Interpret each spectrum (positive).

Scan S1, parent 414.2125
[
183.102 100 "C10H15O3+"
379.175 90 "C20H27O7+ (H2O + NH3 lost)"
165.091 71 "C10H13O2+"
333.170 60 "C19H25O5+ (CH7NO3 lost)"
361.165 53 "C20H25O6+ (2 H2O + NH3 lost)"
347.149 48 "C19H23O6+ (CH9NO2 lost)"
301.144 47 "C18H21O4+"
319.154 46 "C18H23O5+ (C2H9NO3 lost)"
125.060 45 "C7H9O2+"
83.049 45 "C5H7O+"
143.071 43 "C7H11O3+"
95.086 43 "C7H11+"
365.160 43 "C19H25O7+ (CH7NO lost)"
95.049 41 "C6H7O+"
351.181 40 "C19H27O6+ (CH5NO2 lost)"
109.065 37 "C7H9O+"
315.159 37 "C19H23O4+ (CH9NO4 lost)"
397.189 35
107.086 34 "C8H11+"
123.080 33 "C8H11O+"
361.203 33
273.149 31 "C17H21O3+"
137.096 30 "C9H13O+"
201.112 29 "C10H17O4+"
287.165 29 "C18H23O3+"
133.101 28 "C10H13+"
207.101 27 "C12H15O3+"
214.144 25 "C11H20NO3+"
139.112 25 "C9H15O+"
121.101 24 "C9H13+"
93.070 24 "C7H9+"
347.187 24
163.112 23 "C11H15O+"
179.107 23 "C11H15O2+"
97.065 23 "C6H9O+"
337.165 23 "C18H25O6+ (C2H7NO2 lost)"
]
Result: Composition C20H32NO8+; not identified further. Elutes at 422 s.

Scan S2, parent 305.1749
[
227.143 100 "C16H19O+ (C2H6O3 lost)"
305.175 79 "C18H25O4+ precursor"
273.149 70 "C17H21O3+ (CH4O lost)"
287.164 67 "C18H23O3+ (H2O lost)"
213.128 58 "C15H17O+ (C3H8O3 lost)"
255.138 55 "C17H19O2+ (CH6O2 lost)"
143.086 52 "C11H11+"
209.133 51 "C16H17+ (C2H8O4 lost)"
129.018 47 "C5H5O4+"
185.133 44 "C14H17+"
157.101 43 "C12H13+"
195.117 42 "C15H15+"
199.148 39 "C15H19+"
145.101 36 "C11H13+"
171.117 35 "C13H15+"
119.086 35 "C9H11+"
245.153 33 "C16H21O2+ (C2H4O2 lost)"
131.086 33 "C10H11+"
159.081 33 "C11H11O+"
269.154 32 "C18H21O2+ (2 H2O lost)"
147.081 31 "C10H11O+"
288.131 30
259.169 29 "C17H23O2+ (CH2O2 lost)"
161.096 29 "C11H13O+"
107.086 29 "C8H11+"
185.096 28 "C13H13O+"
105.070 28 "C8H9+"
199.112 27 "C14H15O+"
183.117 27 "C14H15+"
109.065 26 "C7H9O+"
173.096 26 "C12H13O+"
159.117 26 "C12H15+"
81.070 26 "C6H9+"
287.128 25
93.070 25 "C7H9+"
121.101 25 "C9H13+"
]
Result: Composition C18H25O4+; not identified further. Elutes at 421 s.

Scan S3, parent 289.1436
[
225.128 100 "C16H17O+ (CH2O2 + H2O lost)"
289.145 88 "C17H21O4+ precursor"
243.138 86 "C16H19O2+ (CH2O2 lost)"
93.070 70 "C7H9+"
221.154 62
193.159 48
105.070 44 "C8H9+"
197.133 43 "C15H17+ (C2H4O4 lost)"
271.133 42 "C17H19O3+ (H2O lost)"
215.143 37 "C15H19O+ (C2H2O3 lost)"
81.070 36 "C6H9+"
151.076 35 "C9H11O2+"
207.117 32 "C16H15+ (CH6O4 lost)"
95.086 27 "C7H11+"
147.044 25 "C9H7O2+"
107.086 24 "C8H11+"
143.086 24 "C11H11+"
271.169 21
119.086 20 "C9H11+"
121.065 20 "C8H9O+"
239.165 20
157.101 20 "C12H13+"
119.049 19 "C8H7O+"
123.081 18 "C8H11O+"
125.002 17
155.086 17 "C12H11+"
207.080 17 "C15H11O+ (C2H10O3 lost)"
79.054 16 "C6H7+"
109.065 15 "C7H9O+"
147.080 14 "C10H11O+"
169.101 14 "C13H13+"
97.065 13 "C6H9O+"
91.054 13 "C7H7+"
199.148 12 "C15H19+ (C2H2O4 lost)"
175.149 12 "C13H19+"
197.097 12 "C14H13O+ (C3H8O3 lost)"
]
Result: Composition C17H21O4+; not identified further. Elutes at 435 s.

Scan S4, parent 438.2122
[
375.180 100 "C21H27O6+ (CH5NO2 lost)"
403.175 97 "C22H27O7+ (H2O + NH3 lost)"
421.185 81 "C22H29O8+ (NH3 lost)"
357.170 60 "C21H25O5+ (CH7NO3 lost)"
385.164 46
385.203 39
343.154 36 "C20H23O5+ (C2H9NO3 lost)"
403.216 35
361.165 35 "C20H25O6+ (C2H7NO2 lost)"
357.207 31
329.175 31 "C20H25O4+"
339.159 31 "C21H23O4+ (CH9NO4 lost)"
333.170 30 "C19H25O5+"
297.149 29 "C19H21O3+"
311.165 28 "C20H23O3+"
339.196 26
389.157 24
187.097 24 "C9H15O4+"
325.144 24 "C20H21O4+"
315.159 23 "C19H23O4+"
155.071 23 "C8H11O3+"
371.149 23 "C21H23O6+ (CH9NO2 lost)"
255.139 21 "C17H19O2+"
438.210 21 "C22H32NO8+ precursor"
269.154 21 "C18H21O2+"
145.101 19 "C11H13+"
197.132 19 "C15H17+"
367.192 19
157.101 19 "C12H13+"
283.169 18 "C19H23O2+"
159.117 17 "C12H15+"
121.101 17 "C9H13+"
107.086 17 "C8H11+"
183.117 17 "C14H15+"
119.086 17 "C9H11+"
279.138 17 "C19H19O2+"
]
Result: Ion C22H32NO8+, likely [M+NH4]+ of C22H28O8; structure open. Elutes at 427 s.

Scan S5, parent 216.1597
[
170.118 100 "C9H16NO2+ (C2H6O lost)"
86.097 90 "C5H12N+"
128.107 64 "C7H14NO+ (*CN(CCCC)C(C)=O)"
174.149 12 "C9H20NO2+ (C2H2O lost)"
216.159 4 "C11H22NO3+ precursor"
]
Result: [M+H]+ of C11H21NO3: Ethyl 3-(N-butylacetamido)propionate, CCCCN(CCC(=O)OCC)C(C)=O. Likely class: Carboxylic acids and derivatives. Elutes at 422 s.
Candidates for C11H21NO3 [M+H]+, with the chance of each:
  Ethyl 3-(N-butylacetamido)propionate, CCCCN(CCC(=O)OCC)C(C)=O (0.96)
  not listed (0.04)

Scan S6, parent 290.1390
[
209.096 100 "C15H13O+ (CH7NO3 lost)"
273.112 65 "C16H17O4+ (NH3 lost)"
227.107 31 "C15H15O2+ (CH5NO2 lost)"
133.029 18 "C8H5O2+"
255.102 12 "C16H15O3+ (H2O + NH3 lost)"
135.044 7 "C8H7O2+"
290.140 5 "C16H20NO4+ precursor"
193.101 4
194.073 2
181.102 2
]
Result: Ion C16H20NO4+, likely [M+NH4]+ of C16H16O4; structure open. Elutes at 441 s.

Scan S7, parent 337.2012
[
235.133 100 "C14H19O3+"
337.201 94 "C19H29O5+ precursor"
151.076 37 "C9H11O2+"
97.029 36 "C5H5O2+"
207.138 17 "C13H19O2+"
189.128 16 "C13H17O+"
305.175 15 "C18H25O4+ (CH4O lost)"
173.133 11 "C13H17+"
319.154 10
133.101 9 "C10H13+"
287.164 9 "C18H23O3+ (CH6O2 lost)"
175.112 9 "C12H15O+"
217.123 8 "C14H17O2+"
319.191 8 "C19H27O4+ (H2O lost)"
301.180 8 "C19H25O3+ (2 H2O lost)"
273.149 8 "C17H21O3+ (C2H8O2 lost)"
231.138 8 "C15H19O2+"
245.154 7 "C16H21O2+ (C3H8O3 lost)"
227.143 7 "C16H19O+"
119.086 7 "C9H11+"
171.117 7 "C13H15+"
259.133 7 "C16H19O3+ (C3H10O2 lost)"
213.128 7
191.143 7 "C13H19O+"
123.081 7 "C8H11O+"
145.101 6 "C11H13+"
85.065 6 "C5H9O+"
161.096 6 "C11H13O+"
121.101 6 "C9H13+"
157.101 6 "C12H13+"
105.070 6 "C8H9+"
107.086 6 "C8H11+"
291.159 6 "C17H23O4+ (C2H6O lost)"
185.133 6 "C14H17+"
109.065 5 "C7H9O+"
159.117 5 "C12H15+"
]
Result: Composition C19H29O5+; not identified further. Elutes at 433 s.

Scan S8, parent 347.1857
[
347.186 100 "C20H27O5+ precursor"
329.175 62 "C20H25O4+ (H2O lost)"
255.113 41
283.170 35 "C19H23O2+ (CH2O2 + H2O lost)"
283.108 33
311.164 33 "C20H23O3+ (2 H2O lost)"
301.180 32 "C19H25O3+ (CH2O2 lost)"
107.086 27 "C8H11+"
269.154 26 "C18H21O2+ (C2H6O3 lost)"
287.165 24 "C18H23O3+ (C2H4O2 lost)"
157.101 23 "C12H13+"
119.086 22 "C9H11+"
95.086 22 "C7H11+"
159.117 22 "C12H15+"
145.101 21 "C11H13+"
171.117 20 "C13H15+"
199.112 20 "C14H15O+"
329.138 19
241.159 19 "C17H21O+"
133.101 19 "C10H13+"
93.070 18 "C7H9+"
183.117 18 "C14H15+"
135.081 18 "C9H11O+"
315.130 18
121.101 18 "C9H13+"
129.018 18 "C5H5O4+"
213.127 17 "C15H17O+"
143.086 16 "C11H11+"
131.086 16 "C10H11+"
255.139 16 "C17H19O2+ (C3H8O3 lost)"
105.070 15 "C8H9+"
95.049 15 "C6H7O+"
81.070 15 "C6H9+"
187.112 15 "C13H15O+"
109.065 15 "C7H9O+"
197.133 15 "C15H17+"
]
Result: Composition C20H27O5+; not identified further. Elutes at 441 s.

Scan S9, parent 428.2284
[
393.192 100 "C21H29O7+ (H2O + NH3 lost)"
375.181 81 "C21H27O6+ (2 H2O + NH3 lost)"
347.186 60 "C20H27O5+ (CH7NO3 lost)"
393.153 55
333.170 46 "C19H25O5+ (C2H9NO3 lost)"
361.165 44 "C20H25O6+ (CH9NO2 lost)"
315.160 43 "C19H23O4+"
365.159 38 "C19H25O7+ (C2H9NO lost)"
329.175 37 "C20H25O4+ (CH9NO4 lost)"
99.044 33 "C5H7O2+"
411.211 33
245.117 32
343.155 32 "C20H23O5+ (CH11NO3 lost)"
379.181 32
273.149 31
287.164 31 "C18H23O3+"
347.148 31 "C19H23O6+ (C2H11NO2 lost)"
227.108 30 "C15H15O2+"
199.112 30 "C14H15O+"
357.170 29 "C21H25O5+ (H9NO3 lost)"
95.086 28 "C7H11+"
301.144 28 "C18H21O4+"
119.086 27 "C9H11+"
133.101 27 "C10H13+"
217.122 27 "C14H17O2+"
333.133 27 "C18H21O6+ (C3H13NO2 lost)"
379.132 26
107.085 26 "C8H11+"
297.149 26 "C19H21O3+"
247.133 25 "C15H19O3+"
365.197 25 "C20H29O6+ (CH5NO2 lost)"
109.065 25 "C7H9O+"
109.101 25 "C8H13+"
171.117 25 "C13H15+"
157.101 25 "C12H13+"
255.138 24
]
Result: Ion C21H34NO8+, likely [M+NH4]+ of C21H30O8; structure open. Elutes at 422 s.

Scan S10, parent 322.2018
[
322.202 100 "C18H28NO4+ precursor"
304.191 27 "C18H26NO3+ (H2O lost)"
121.065 14 "C8H9O+"
124.076 9 "C7H10NO+"
305.138 7
220.133 6 "C13H18NO2+"
287.128 6
241.123 6 "C16H17O2+ (C2H11NO2 lost)"
138.091 4 "C8H12NO+"
147.044 4 "C9H7O2+"
286.180 4 "C18H24NO2+ (2 H2O lost)"
287.164 4 "C18H23O3+ (H2O + NH3 lost)"
223.112 4 "C16H15O+ (C2H13NO3 lost)"
245.118 3 "C15H17O3+ (C3H11NO lost)"
305.175 3 "C18H25O4+ (NH3 lost)"
259.133 3 "C16H19O3+ (C2H9NO lost)"
129.018 3 "C5H5O4+"
269.118 3
238.144 3 "C13H20NO3+ (C5H8O lost)"
192.139 3 "C12H18NO+"
222.149 2 "C13H20NO2+"
304.161 2
164.107 2 "C10H14NO+"
113.060 2 "C6H9O2+"
185.080 2
290.142 2
109.065 2 "C7H9O+"
208.134 2 "C12H18NO2+"
93.070 2 "C7H9+"
269.150 2
107.086 2 "C8H11+"
213.128 2 "C15H17O+"
159.117 1 "C12H15+"
244.140 1
105.070 1 "C8H9+"
95.086 1 "C7H11+"
]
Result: Composition C18H28NO4+; not identified further. Elutes at 429 s.

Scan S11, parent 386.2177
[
273.149 100 "C17H21O3+"
291.160 60 "C17H23O4+ (C2H9NO3 lost)"
309.170 53 "C17H25O5+ (C2H7NO2 lost)"
245.154 48 "C16H21O2+"
351.180 44 "C19H27O6+ (H2O + NH3 lost)"
255.138 40 "C17H19O2+"
227.143 38 "C16H19O+"
333.170 31 "C19H25O5+ (2 H2O + NH3 lost)"
305.175 25 "C18H25O4+ (CH7NO3 lost)"
229.159 24 "C16H21O+"
319.155 24 "C18H23O5+ (CH9NO2 lost)"
107.086 23 "C8H11+"
351.144 22
369.195 21
337.165 21 "C18H25O6+ (CH7NO lost)"
199.148 20 "C15H19+"
263.164 19 "C16H23O3+"
231.138 18
323.186 17 "C18H27O5+ (CH5NO2 lost)"
185.133 17 "C14H17+"
145.101 16 "C11H13+"
119.086 16 "C9H11+"
149.096 15 "C10H13O+"
277.144 15 "C16H21O4+"
95.086 15 "C7H11+"
109.065 15 "C7H9O+"
121.101 14 "C9H13+"
301.144 14 "C18H21O4+ (CH11NO3 lost)"
323.149 14 "C17H23O6+ (C2H9NO lost)"
123.081 14 "C8H11O+"
305.139 14 "C17H21O5+ (C2H11NO2 lost)"
333.207 14
259.134 14 "C16H19O3+"
217.159 14 "C15H21O+"
287.165 14 "C18H23O3+ (CH9NO4 lost)"
133.101 14 "C10H13+"
]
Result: Ion C19H32NO7+, likely [M+NH4]+ of C19H28O7; structure open. Elutes at 442 s.

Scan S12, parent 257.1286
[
257.129 100 "C15H17N2O2+ precursor"
229.134 67 "C14H17N2O+ (CO lost)"
229.099 25
242.105 25 "C14H14N2O2+•"
228.089 21 "C13H12N2O2+•"
212.107 17 "C14H14NO+ (CH3NO lost)"
201.139 9 "C13H17N2+ (C2O2 lost)"
200.094 6
184.112 6 "C13H14N+ (C2H3NO2 lost)"
240.103 5 "C15H14NO2+ (NH3 lost)"
197.083 5
187.087 5 "C11H11N2O+ (C4H6O lost)"
241.097 5 "C14H13N2O2+ (CH4 lost)"
214.110 4
213.066 4 "C12H9N2O2+ (C3H8 lost)"
227.082 3 "C13H11N2O2+ (C2H6 lost)"
201.103 3 "C12H13N2O+ (C3H4O lost)"
239.119 3
214.125 3
120.045 2
211.088 2
186.114 2
169.089 2
184.076 2
179.107 2
119.086 2
122.060 2
81.070 2
160.076 2
213.101 2
155.071 2
197.132 2
107.086 2
92.050 2
133.101 1
137.096 1
]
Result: Composition C15H17N2O2+; not identified further. Elutes at 441 s.

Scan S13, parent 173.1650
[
130.159 100 "C8H20N+ (HNCO lost)"
173.165 85 "C9H21N2O+ precursor"
117.102 20 "C5H13N2O+ (C4H8 lost)"
156.139 13 "C9H18NO+ (NH3 lost)"
100.076 3
]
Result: Ion C9H21N2O+, likely [M+H]+ of C9H20N2O; structure open. Likely class: Organic carbonic acids and derivatives. Elutes at 439 s.
Candidates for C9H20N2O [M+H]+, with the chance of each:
  1,1-dibutylurea, CCCCN(CCCC)C(N)=O (0.46)
  not listed (0.54)

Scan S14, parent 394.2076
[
129.018 100 "C5H5O4+"
185.081 54 "C9H13O4+"
87.044 51 "C4H7O2+"
83.049 49 "C5H7O+"
187.097 42 "C9H15O4+"
155.070 36 "C8H11O3+"
101.060 35 "C5H9O2+"
173.081 31 "C8H13O4+"
217.107 18 "C10H17O5+"
169.086 16 "C9H13O3+"
377.160 15
203.091 13 "C9H15O5+"
111.044 12 "C6H7O2+"
359.183 11
191.091 10 "C8H15O5+"
105.055 10 "C4H9O3+"
217.035 10
157.013 10 "C6H5O5+"
359.150 10
143.071 8 "C7H11O3+"
377.197 8
135.081 8 "C9H11O+"
341.175 7
161.081 7 "C7H13O4+"
331.154 6
227.083 6
313.180 6
115.076 6 "C6H11O2+"
273.134 6 "C13H21O6+"
313.143 6
299.164 5
249.133 5 "C11H21O6+"
205.107 5 "C9H17O5+"
129.055 5 "C6H9O3+"
331.191 5
139.003 5
]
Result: Ion C17H32NO9+, likely [M+NH4]+ of C17H28O9; structure open. Likely class: Carboxylic acids and derivatives. Elutes at 420 s.

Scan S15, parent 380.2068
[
363.181 100 "C20H27O6+ (NH3 lost)"
115.075 96 "C6H11O2+"
345.170 92 "C20H25O5+ (H2O + NH3 lost)"
129.018 71 "C5H5O4+"
299.165 49 "C19H23O3+ (CH7NO3 lost)"
317.175 43 "C19H25O4+ (CH5NO2 lost)"
327.160 40 "C20H23O4+ (2 H2O + NH3 lost)"
185.081 28 "C9H13O4+"
380.212 27 "C20H30NO6+ precursor"
363.143 25
157.013 19 "C6H5O5+"
271.170 18 "C18H23O2+"
345.133 17
285.148 17 "C18H21O3+ (C2H9NO3 lost)"
281.154 17 "C19H21O2+ (CH9NO4 lost)"
303.159 16 "C18H23O4+ (C2H7NO2 lost)"
317.139 14 "C18H21O5+ (C2H9NO lost)"
257.155 14
239.143 12 "C17H19O+"
101.060 12 "C5H9O2+"
157.102 11 "C12H13+"
309.149 10 "C20H21O3+ (H9NO3 lost)"
267.138 10 "C18H19O2+"
171.117 10 "C13H15+"
145.101 10 "C11H13+"
271.134 10 "C17H19O3+"
159.117 10 "C12H15+"
229.123 10 "C15H17O2+"
243.139 9 "C16H19O2+"
217.035 9
95.086 9 "C7H11+"
313.144 9 "C19H21O4+ (CH9NO2 lost)"
133.101 9 "C10H13+"
253.159 9 "C18H21O+"
301.180 9 "C19H25O3+ (CH5NO3 lost)"
81.070 9 "C6H9+"
]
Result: Ion C20H30NO6+, likely [M+NH4]+ of C20H26O6; structure open. Elutes at 423 s.

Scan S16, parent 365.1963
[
347.186 100 "C20H27O5+ (H2O lost)"
365.196 94 "C20H29O6+ precursor"
329.175 91 "C20H25O4+ (2 H2O lost)"
301.180 65 "C19H25O3+ (CH2O2 + H2O lost)"
287.164 54 "C18H23O3+ (C2H6O3 lost)"
283.169 51 "C19H23O2+ (CH6O4 lost)"
157.101 50 "C12H13+"
159.117 50 "C12H15+"
171.117 49 "C13H15+"
109.101 46 "C8H13+"
347.148 46
107.086 46 "C8H11+"
95.049 46 "C6H7O+"
119.085 45 "C9H11+"
109.065 44 "C7H9O+"
123.081 43 "C8H11O+"
175.112 43 "C12H15O+"
269.154 42 "C18H21O2+ (C2H8O4 lost)"
93.070 42 "C7H9+"
161.096 42 "C11H13O+"
133.101 42 "C10H13+"
227.143 41 "C16H19O+"
199.112 41 "C14H15O+"
121.101 41 "C9H13+"
145.102 41 "C11H13+"
213.128 40 "C15H17O+"
255.138 40 "C17H19O2+"
348.188 40
319.154 40 "C18H23O5+ (C2H6O lost)"
95.086 40 "C7H11+"
135.081 39 "C9H11O+"
177.091 39 "C11H13O2+"
241.123 39
273.149 37 "C17H21O3+ (C3H8O3 lost)"
245.117 37 "C15H17O3+"
101.060 37 "C5H9O2+"
]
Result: Composition C20H29O6+; not identified further. Elutes at 434 s.

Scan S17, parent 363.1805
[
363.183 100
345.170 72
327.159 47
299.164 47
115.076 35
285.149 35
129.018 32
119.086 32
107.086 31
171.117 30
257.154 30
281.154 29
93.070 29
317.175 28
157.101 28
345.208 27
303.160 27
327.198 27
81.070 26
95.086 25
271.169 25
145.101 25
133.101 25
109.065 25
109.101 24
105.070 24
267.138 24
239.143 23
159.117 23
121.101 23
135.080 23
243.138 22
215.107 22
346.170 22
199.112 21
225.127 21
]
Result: No annotation. Elutes at 422 s.

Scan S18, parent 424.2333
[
389.197 100 "C22H29O6+ (H2O + NH3 lost)"
389.159 92
407.170 88
371.186 70 "C22H27O5+ (2 H2O + NH3 lost)"
343.191 58 "C21H27O4+ (CH7NO3 lost)"
361.165 56 "C20H25O6+ (C2H9NO lost)"
407.209 51
343.154 47 "C20H23O5+ (C2H11NO2 lost)"
325.180 37 "C21H25O3+ (CH9NO4 lost)"
315.159 36 "C19H23O4+"
375.144 35
361.202 32 "C21H29O5+ (CH5NO2 lost)"
311.165 32 "C20H23O3+"
371.148 31
329.175 30 "C20H25O4+ (C2H9NO3 lost)"
301.144 30
353.175 29 "C22H25O4+ (H9NO3 lost)"
283.169 29 "C19H23O2+"
347.149 29 "C19H23O6+ (C3H11NO lost)"
329.138 29 "C19H21O5+ (C3H13NO2 lost)"
95.049 29 "C6H7O+"
311.128 28 "C19H19O4+"
157.102 27 "C12H13+"
93.070 26 "C7H9+"
297.149 25 "C19H21O3+"
297.185 25 "C20H25O2+"
424.236 24 "C22H34NO7+ precursor"
133.101 24 "C10H13+"
121.101 24 "C9H13+"
283.133 23
109.065 23 "C7H9O+"
173.096 23 "C12H13O+"
107.086 23 "C8H11+"
95.086 23 "C7H11+"
109.101 23 "C8H13+"
357.134 22
]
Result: Ion C22H34NO7+, likely [M+NH4]+ of C22H30O7; structure open. Elutes at 428 s.

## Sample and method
Source given for the study: environmental samples
Mass spectrometer: Q Exactive
Study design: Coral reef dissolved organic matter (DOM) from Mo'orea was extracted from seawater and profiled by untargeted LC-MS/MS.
Method: Q Exactive LC-MS/MS, PPL extract
Setting: coral reef, Mo'orea
Material: seawater DOM (PPL extract)
Dataset: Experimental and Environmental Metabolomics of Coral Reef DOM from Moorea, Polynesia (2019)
